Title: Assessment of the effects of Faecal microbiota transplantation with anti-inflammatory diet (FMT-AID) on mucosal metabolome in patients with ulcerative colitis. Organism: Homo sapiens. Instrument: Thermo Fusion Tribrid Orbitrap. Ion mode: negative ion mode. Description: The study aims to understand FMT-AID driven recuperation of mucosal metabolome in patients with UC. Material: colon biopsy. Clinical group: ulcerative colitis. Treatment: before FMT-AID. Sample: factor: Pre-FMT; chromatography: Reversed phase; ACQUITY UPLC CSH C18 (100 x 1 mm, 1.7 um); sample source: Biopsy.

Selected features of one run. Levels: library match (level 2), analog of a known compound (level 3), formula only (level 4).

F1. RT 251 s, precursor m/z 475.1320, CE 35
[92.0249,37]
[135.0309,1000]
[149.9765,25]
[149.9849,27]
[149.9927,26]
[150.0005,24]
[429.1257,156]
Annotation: The ion is C17H23N4O12-.
Peaks: 429.1257 C16H21N4O10-; 135.0309 C5H3N4O-

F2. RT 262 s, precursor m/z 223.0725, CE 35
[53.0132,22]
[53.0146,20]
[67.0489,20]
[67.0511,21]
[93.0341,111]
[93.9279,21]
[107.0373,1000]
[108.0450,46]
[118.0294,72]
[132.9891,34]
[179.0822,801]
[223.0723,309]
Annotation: Ion C10H11N2O4-, likely [M-H]- of C10H12N2O4; structure open.
Peaks: 223.0723 precursor; 179.0822 C9H11N2O2-; 118.0294 C7H4NO-; 108.0450 C6H6NO-; 107.0373 C6H5NO-•; 93.0341 C6H5O-
Chance of each structure for C10H12N2O4 [M-H]-: 0.22 5-[[(2R)-2-aminopropanoyl]amino]-2-hydroxybenzoic acid, CC(N)C(=O)Nc1ccc(O)c(C(=O)O)c1; 0.04 2-hydroxy-5-[[2-(methylamino)acetyl]amino]benzoic acid, CNCC(=O)Nc1ccc(O)c(C(=O)O)c1; 0.03 2-[(5-amino-2-hydroxybenzoyl)amino]propanoic acid, CC(NC(=O)c1cc(N)ccc1O)C(=O)O; 0.71 other

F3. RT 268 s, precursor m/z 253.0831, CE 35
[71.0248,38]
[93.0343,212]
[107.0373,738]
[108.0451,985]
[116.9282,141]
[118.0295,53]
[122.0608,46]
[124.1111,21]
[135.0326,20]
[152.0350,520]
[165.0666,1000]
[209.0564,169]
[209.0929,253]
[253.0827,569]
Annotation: Ion C11H13N2O5-, likely [M-H]- of C11H14N2O5; structure open.
Peaks: 253.0827 precursor; 209.0929 C10H13N2O3-; 209.0564 C9H9N2O4-; 165.0666 C8H9N2O2-; 152.0350 C7H6NO3-; 122.0608 C7H8NO-; 118.0295 C7H4NO-; 108.0451 C6H6NO-; 107.0373 C6H5NO-•; 93.0343 C6H5O-
Chance of each structure for C11H14N2O5 [M-H]-: 0.22 CC(O)C(N)C(=O)Nc1ccc(O)c(C(=O)O)c1 (in silico); 0.78 other

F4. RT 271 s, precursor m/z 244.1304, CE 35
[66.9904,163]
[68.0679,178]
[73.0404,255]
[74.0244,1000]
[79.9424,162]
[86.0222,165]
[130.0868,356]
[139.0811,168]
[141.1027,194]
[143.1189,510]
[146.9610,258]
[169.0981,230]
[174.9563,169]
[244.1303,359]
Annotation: Ion C10H18N3O4-, likely [M-H]- of C10H19N3O4; structure open.
Peaks: 244.1303 precursor; 169.0981 C8H13N2O2-; 143.1189 C7H15N2O-; 141.1027 C7H13N2O-; 130.0868 C6H12NO2-; 74.0244 C2H4NO2-; 73.0404 C2H5N2O-
Chance of each structure for C10H19N3O4 [M-H]-: 0.37 Gly-Leu-Gly, CC(C)CC(NC(=O)CN)C(=O)NCC(=O)O; 0.05 Gly-Gly-Leu, CC(C)CC(NC(=O)CNC(=O)CN)C(=O)O; 0.58 other

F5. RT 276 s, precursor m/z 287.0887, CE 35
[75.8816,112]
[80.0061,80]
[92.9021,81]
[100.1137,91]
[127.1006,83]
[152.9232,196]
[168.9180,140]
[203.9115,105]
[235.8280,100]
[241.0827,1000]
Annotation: The ion is C11H15N2O7-.
Peaks: 241.0827 C10H13N2O5-

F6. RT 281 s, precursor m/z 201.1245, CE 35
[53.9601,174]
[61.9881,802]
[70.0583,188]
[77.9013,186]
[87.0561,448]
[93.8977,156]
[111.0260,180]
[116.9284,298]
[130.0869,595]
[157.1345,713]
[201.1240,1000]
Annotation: The ion is C9H17N2O3-.
Peaks: 201.1240 precursor; 157.1345 C8H17N2O-; 130.0869 C6H12NO2-; 87.0561 C3H7N2O-

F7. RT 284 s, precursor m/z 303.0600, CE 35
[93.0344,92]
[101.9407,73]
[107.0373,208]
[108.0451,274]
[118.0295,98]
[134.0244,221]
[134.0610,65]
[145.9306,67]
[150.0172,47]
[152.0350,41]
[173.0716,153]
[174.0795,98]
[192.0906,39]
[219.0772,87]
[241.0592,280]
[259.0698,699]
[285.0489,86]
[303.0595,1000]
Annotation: Ion C12H12N2NaO6-, likely [M+Na-2H]- of C12H14N2O6; structure open. This ion alone may not settle the call.
Peaks: 303.0595 precursor; 285.0489 C12H10N2NaO5-; 259.0698 C11H12N2NaO4-; 241.0592 C11H10N2NaO3-; 219.0772 C11H11N2O3-; 174.0795 C10H10N2O-•; 173.0716 C10H9N2O-; 152.0350 C7H6NO3-; 150.0172 C5H5NNaO3-; 134.0610 C8H8NO-; 134.0244 C7H4NO2-; 118.0295 C7H4NO-; 108.0451 C6H6NO-; 107.0373 C6H5NO-•; 93.0344 C6H5O-

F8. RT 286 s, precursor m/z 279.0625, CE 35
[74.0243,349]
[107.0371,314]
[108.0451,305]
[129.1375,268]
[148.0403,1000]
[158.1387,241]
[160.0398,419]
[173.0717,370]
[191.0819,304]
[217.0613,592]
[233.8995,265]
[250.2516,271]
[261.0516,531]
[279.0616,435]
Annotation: Ion C12H11N2O6-, likely [M-H]- of C12H12N2O6; structure open.
Peaks: 279.0616 precursor; 261.0516 C12H9N2O5-; 217.0613 C11H9N2O3-; 191.0819 C10H11N2O2-; 173.0717 C10H9N2O-; 160.0398 C9H6NO2-; 148.0403 C8H6NO2-; 108.0451 C6H6NO-; 107.0371 C6H5NO-•; 74.0243 C2H4NO2-

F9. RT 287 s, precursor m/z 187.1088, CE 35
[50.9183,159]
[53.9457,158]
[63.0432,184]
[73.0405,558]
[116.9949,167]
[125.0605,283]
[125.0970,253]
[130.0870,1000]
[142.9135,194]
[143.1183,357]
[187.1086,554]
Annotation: Ion C8H15N2O3-, likely [M-H]- of C8H16N2O3; structure open. Likely class: Carboxylic acids and derivatives.
Peaks: 187.1086 precursor; 143.1183 C7H15N2O-; 130.0870 C6H12NO2-; 125.0605 C7H9O2-; 73.0405 C2H5N2O-
Chance of each structure for C8H16N2O3 [M-H]-: 0.37 Gly-Leu, CC(C)CC(NC(=O)CN)C(=O)O; 0.06 Gly-Ile, CCC(C)C(NC(=O)CN)C(=O)O; 0.57 other

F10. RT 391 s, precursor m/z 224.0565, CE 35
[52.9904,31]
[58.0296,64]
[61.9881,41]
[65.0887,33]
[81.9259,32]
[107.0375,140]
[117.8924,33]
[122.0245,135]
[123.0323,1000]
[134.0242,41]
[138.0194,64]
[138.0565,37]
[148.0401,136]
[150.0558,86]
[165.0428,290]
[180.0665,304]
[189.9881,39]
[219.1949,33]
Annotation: Ion C10H10NO5-, likely [M-H]- of C10H11NO5; structure open.
Peaks: 180.0665 C9H10NO3-; 165.0428 C8H7NO3-•; 150.0558 C8H8NO2-; 148.0401 C8H6NO2-; 138.0194 C6H4NO3-; 134.0242 C7H4NO2-; 123.0323 C6H5NO2-•; 122.0245 C6H4NO2-; 107.0375 C6H5NO-•; 58.0296 C2H4NO-
Chance of each structure for C10H11NO5 [M-H]-: 0.14 3-acetamido-4-hydroxy-5-methoxybenzoic acid, COc1cc(C(=O)O)cc(NC(C)=O)c1O; 0.07 COc1c(O)cc(C(=O)O)cc1NC(C)=O (in silico); 0.03 COc1cc(O)c(C(=O)O)cc1NC(C)=O (in silico); 0.76 other

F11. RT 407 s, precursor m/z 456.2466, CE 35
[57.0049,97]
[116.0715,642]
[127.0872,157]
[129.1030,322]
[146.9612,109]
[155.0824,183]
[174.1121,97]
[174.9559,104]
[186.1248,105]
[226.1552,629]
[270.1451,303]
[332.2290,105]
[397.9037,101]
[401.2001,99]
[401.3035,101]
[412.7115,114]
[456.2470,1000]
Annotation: Ion C20H34N5O7-, likely [M-H]- of C20H35N5O7; structure open.
Peaks: 456.2470 precursor; 332.2290 C14H30N5O4-; 270.1451 C12H20N3O4-; 226.1552 C11H20N3O2-; 186.1248 C8H16N3O2-; 155.0824 C7H11N2O2-; 129.1030 C6H13N2O-; 127.0872 C6H11N2O-; 116.0715 C5H10NO2-

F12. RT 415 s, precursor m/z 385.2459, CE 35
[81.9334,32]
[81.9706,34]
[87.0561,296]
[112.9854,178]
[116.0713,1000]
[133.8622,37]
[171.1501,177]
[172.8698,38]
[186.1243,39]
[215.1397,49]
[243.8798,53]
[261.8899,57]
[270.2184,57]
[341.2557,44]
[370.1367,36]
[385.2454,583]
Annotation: Ion C18H33N4O5-, likely [M-H]- of C18H34N4O5; structure open.
Peaks: 385.2454 precursor; 341.2557 C17H33N4O3-; 270.2184 C14H28N3O2-; 215.1397 C10H19N2O3-; 171.1501 C9H19N2O-; 116.0713 C5H10NO2-; 87.0561 C3H7N2O-
Chance of each structure for C18H34N4O5 [M-H]-: 0.22 CC(N)C(=O)NC(C(=O)NC(C(=O)NC(C(=O)O)C(C)C)C(C)C)C(C)C (in silico); 0.78 other

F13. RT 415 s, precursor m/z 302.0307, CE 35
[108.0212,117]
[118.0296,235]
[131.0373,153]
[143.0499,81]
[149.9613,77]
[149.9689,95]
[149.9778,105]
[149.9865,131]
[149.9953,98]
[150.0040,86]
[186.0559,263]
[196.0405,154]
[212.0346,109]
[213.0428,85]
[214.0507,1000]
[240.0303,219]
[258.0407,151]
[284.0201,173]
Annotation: Ion C14H8NO7-, likely [M-H]- of C14H9NO7; structure open.
Peaks: 258.0407 C13H8NO5-; 214.0507 C12H8NO3-; 186.0559 C11H8NO2-; 131.0373 C8H5NO-•; 118.0296 C7H4NO-; 108.0212 C6H4O2-•

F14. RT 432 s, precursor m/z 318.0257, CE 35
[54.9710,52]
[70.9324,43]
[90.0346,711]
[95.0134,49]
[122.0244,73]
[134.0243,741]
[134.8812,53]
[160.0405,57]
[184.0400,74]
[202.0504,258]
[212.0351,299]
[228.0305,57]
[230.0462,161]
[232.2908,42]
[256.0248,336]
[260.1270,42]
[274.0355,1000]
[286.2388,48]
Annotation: Ion C14H8NO8-, likely [M-H]- of C14H9NO8; structure open.
Peaks: 274.0355 C13H8NO6-; 230.0462 C12H8NO4-; 202.0504 C11H8NO3-; 184.0400 C11H6NO2-; 134.0243 C7H4NO2-; 122.0244 C6H4NO2-; 95.0134 C5H3O2-; 90.0346 C6H4N-

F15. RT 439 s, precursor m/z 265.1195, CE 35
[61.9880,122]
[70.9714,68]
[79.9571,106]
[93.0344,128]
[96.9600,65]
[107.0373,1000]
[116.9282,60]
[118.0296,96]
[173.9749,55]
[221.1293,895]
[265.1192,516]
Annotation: The ion is C13H17N2O4-.
Peaks: 265.1192 precursor; 221.1293 C12H17N2O2-; 118.0296 C7H4NO-; 107.0373 C6H5NO-•; 93.0344 C6H5O-

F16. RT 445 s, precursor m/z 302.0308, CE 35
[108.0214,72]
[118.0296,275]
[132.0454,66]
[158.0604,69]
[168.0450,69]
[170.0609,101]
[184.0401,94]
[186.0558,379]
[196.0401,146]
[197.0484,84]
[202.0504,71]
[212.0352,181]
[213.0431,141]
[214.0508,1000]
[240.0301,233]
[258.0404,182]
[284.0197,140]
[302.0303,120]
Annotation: Ion C14H8NO7-, likely [M-H]- of C14H9NO7; structure open.
Peaks: 302.0303 precursor; 258.0404 C13H8NO5-; 214.0508 C12H8NO3-; 213.0431 C12H7NO3-•; 202.0504 C11H8NO3-; 186.0558 C11H8NO2-; 184.0401 C11H6NO2-; 170.0609 C11H8NO-; 168.0450 C11H6NO-; 118.0296 C7H4NO-

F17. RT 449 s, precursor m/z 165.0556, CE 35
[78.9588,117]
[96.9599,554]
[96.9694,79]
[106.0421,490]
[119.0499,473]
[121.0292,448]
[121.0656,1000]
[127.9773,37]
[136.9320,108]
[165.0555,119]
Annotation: Level 2: 3-(3-Hydroxyphenyl)propionic acid | C9H10O3 | [M-H]- | O=C(O)CCc1cccc(O)c1.
Peaks: 165.0555 precursor; 121.0656 C8H9O-; 121.0292 C7H5O2-; 119.0499 C8H7O-; 106.0421 C7H6O-•

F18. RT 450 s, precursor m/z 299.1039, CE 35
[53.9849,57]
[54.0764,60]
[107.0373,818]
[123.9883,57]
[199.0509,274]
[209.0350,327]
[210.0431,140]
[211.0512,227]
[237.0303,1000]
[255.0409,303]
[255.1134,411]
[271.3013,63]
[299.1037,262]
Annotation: Ion C16H15N2O4-, likely [M-H]- of C16H16N2O4; structure open.
Peaks: 299.1037 precursor; 255.1134 C15H15N2O2-; 255.0409 C13H7N2O4-; 211.0512 C12H7N2O2-; 199.0509 C11H7N2O2-; 107.0373 C6H5NO-•
Chance of each structure for C16H16N2O4 [M-H]-: 0.22 NPPB, O=C(O)c1cc([N+](=O)[O-])ccc1NCCCc1ccccc1; 0.78 other

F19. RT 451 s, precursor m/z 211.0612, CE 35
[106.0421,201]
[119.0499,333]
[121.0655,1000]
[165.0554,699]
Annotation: The ion is C10H11O5-.
Peaks: 165.0554 C9H9O3-; 121.0655 C8H9O-; 119.0499 C8H7O-; 106.0421 C7H6O-•

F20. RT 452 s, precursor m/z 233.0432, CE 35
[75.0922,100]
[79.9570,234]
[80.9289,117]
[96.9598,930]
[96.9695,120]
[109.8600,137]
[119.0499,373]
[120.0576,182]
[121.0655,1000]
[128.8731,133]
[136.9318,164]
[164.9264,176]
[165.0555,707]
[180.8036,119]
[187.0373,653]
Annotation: The ion is C10H10NaO5-. This ion alone may not settle the call.
Peaks: 187.0373 C9H8NaO3-; 165.0555 C9H9O3-; 121.0655 C8H9O-; 120.0576 C8H8O-•; 119.0499 C8H7O-

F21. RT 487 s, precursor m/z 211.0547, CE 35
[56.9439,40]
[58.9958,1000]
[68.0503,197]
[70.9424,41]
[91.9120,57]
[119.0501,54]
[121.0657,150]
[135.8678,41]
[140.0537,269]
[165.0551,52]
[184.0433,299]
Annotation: The ion is C9H11N2O2S-.
Peaks: 184.0433 C8H10NO2S-; 140.0537 C7H10NS-; 121.0657 C8H9O-; 119.0501 C8H7O-; 68.0503 C4H6N-; 58.9958 C2H3S-

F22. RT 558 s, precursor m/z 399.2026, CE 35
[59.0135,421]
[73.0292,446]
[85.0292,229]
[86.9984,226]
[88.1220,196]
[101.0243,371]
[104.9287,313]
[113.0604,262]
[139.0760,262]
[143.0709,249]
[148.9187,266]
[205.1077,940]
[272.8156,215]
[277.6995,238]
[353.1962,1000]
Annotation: The ion is C20H31O8-.
Peaks: 353.1962 C19H29O6-; 205.1077 C9H17O5-; 143.0709 C7H11O3-; 139.0760 C8H11O2-; 113.0604 C6H9O2-; 101.0243 C4H5O3-; 85.0292 C4H5O2-; 73.0292 C3H5O2-; 59.0135 C2H3O2-

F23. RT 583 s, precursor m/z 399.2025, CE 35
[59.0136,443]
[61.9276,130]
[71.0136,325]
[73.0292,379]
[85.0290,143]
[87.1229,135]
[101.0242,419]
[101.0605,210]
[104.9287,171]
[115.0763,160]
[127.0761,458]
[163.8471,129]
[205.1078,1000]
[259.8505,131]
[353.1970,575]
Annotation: The ion is C20H31O8-.
Peaks: 353.1970 C19H29O6-; 205.1078 C9H17O5-; 127.0761 C7H11O2-; 115.0763 C6H11O2-; 101.0605 C5H9O2-; 101.0242 C4H5O3-; 85.0290 C4H5O2-; 73.0292 C3H5O2-; 71.0136 C3H3O2-; 59.0136 C2H3O2-

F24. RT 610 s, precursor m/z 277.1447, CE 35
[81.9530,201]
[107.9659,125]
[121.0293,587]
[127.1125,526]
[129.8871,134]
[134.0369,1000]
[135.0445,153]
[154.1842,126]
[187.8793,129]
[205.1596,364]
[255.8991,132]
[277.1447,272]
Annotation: Ion C16H21O4-, likely [M-H]- of C16H22O4; structure open.
Peaks: 277.1447 precursor; 205.1596 C14H21O-; 135.0445 C8H7O2-; 134.0369 C8H6O2-•; 127.1125 C8H15O-; 121.0293 C7H5O2-
Chance of each structure for C16H22O4 [M-H]-: 0.21 Octyl hydrogen phthalate, CCCCCCCCOC(=O)c1ccccc1C(=O)O; 0.16 MEHP, CCCCC(CC)COC(=O)c1ccccc1C(=O)O; 0.63 other

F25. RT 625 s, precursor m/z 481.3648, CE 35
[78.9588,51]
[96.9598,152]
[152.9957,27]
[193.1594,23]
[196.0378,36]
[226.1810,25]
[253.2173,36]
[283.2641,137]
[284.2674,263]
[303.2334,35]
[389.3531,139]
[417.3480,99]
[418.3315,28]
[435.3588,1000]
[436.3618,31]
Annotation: Ion formula probably C27H49N2O5-.
Peaks: 435.3588 C26H47N2O3-; 417.3480 C26H45N2O2-; 389.3531 C25H45N2O-; 283.2641 C18H35O2-

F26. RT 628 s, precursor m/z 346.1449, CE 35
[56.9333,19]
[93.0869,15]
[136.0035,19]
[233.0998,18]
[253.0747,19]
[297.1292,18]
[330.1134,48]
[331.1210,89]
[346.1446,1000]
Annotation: The ion is C22H20NO3-.
Peaks: 346.1446 precursor; 331.1210 C21H17NO3-•; 330.1134 C21H16NO3-; 253.0747 C15H11NO3-•

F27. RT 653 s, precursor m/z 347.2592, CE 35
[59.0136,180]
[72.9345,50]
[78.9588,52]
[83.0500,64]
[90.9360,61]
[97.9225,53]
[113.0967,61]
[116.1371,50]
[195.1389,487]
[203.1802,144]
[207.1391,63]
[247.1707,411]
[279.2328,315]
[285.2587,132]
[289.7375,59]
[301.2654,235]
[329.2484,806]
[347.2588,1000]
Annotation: [M-H]- of FA 22:4;O, C22H36O3.
Peaks: 347.2588 precursor; 329.2484 C22H33O2-; 285.2587 C21H33-; 279.2328 C18H31O2-; 247.1707 C16H23O2-; 207.1391 C13H19O2-; 203.1802 C15H23-; 195.1389 C12H19O2-; 113.0967 C7H13O-; 83.0500 C5H7O-; 59.0136 C2H3O2-

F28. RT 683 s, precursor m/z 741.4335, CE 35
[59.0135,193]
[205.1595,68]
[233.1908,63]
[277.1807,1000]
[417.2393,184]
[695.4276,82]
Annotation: The ion is C41H61N2O10-.
Peaks: 695.4276 C40H59N2O8-; 417.2393 C23H33N2O5-; 277.1807 C17H25O3-; 233.1908 C16H25O-; 205.1595 C14H21O-; 59.0135 C2H3O2-

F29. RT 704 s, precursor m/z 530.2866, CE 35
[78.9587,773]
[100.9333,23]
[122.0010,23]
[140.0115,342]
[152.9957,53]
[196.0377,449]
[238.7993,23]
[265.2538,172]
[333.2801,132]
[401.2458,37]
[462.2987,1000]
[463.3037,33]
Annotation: The ion is C24H46NNaO8P-. This ion alone may not settle the call.
Peaks: 462.2987 C23H45NO6P-; 333.2801 C22H37O2-; 265.2538 C18H33O-; 78.9587 O3P-
